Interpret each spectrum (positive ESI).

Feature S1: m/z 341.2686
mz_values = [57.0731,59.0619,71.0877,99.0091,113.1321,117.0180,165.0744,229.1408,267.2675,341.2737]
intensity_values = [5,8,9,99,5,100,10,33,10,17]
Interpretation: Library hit: 2-Butenedioic acid (2Z)-, dioctyl ester; C20H36O4; [M+H]+; C(CCCCCC)COC(=O)C=CC(=O)OCCCCCCCC. Retention 3.5 min.
Peak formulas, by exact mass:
117.0180 C4H5O4+
113.1321 C8H17+

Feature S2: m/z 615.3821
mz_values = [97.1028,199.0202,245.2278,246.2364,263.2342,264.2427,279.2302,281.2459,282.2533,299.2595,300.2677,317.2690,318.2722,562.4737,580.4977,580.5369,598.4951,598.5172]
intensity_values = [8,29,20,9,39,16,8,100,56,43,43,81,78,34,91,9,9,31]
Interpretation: Ion C34H56NaO8+, likely [M+Na]+ of C34H56O8; structure open. This ion alone may not settle the call. Retention 3.1 min.
Peak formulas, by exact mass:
317.2690 C18H37O4+
299.2595 C18H35O3+
281.2459 C16H34NaO2+
279.2302 C16H32NaO2+
263.2342 C16H32NaO+
245.2278 C18H29+

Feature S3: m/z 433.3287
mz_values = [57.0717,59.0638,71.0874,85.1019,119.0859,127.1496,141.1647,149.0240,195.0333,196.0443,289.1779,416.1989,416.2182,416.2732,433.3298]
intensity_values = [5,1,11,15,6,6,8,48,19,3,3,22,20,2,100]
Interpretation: Ion C27H45O4+, likely [M+H]+ of C27H44O4; structure open. Retention 5.2 min.
Ranked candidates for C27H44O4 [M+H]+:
0.07 2-O-decyl 1-O-nonyl benzene-1,2-dicarboxylate, CCCCCCCCCCOC(=O)c1ccccc1C(=O)OCCCCCCCCC
0.05 C=CC(C)(C)OC(=O)C(C)C1CCC2C3C(O)CC4CC(O)CCC4(C)C3CCC12C
0.88 other
Peak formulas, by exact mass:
433.3298 precursor
149.0240 C8H5O3+
141.1647 C10H21+
127.1496 C9H19+
119.0859 C9H11+
85.1019 C6H13+

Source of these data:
Organism or sample type: Homo sapiens
Time: 3 months
Treatment: aromatase inhibitor therapy
Clinical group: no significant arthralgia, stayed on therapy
Material: serum
Method: positive mode
Data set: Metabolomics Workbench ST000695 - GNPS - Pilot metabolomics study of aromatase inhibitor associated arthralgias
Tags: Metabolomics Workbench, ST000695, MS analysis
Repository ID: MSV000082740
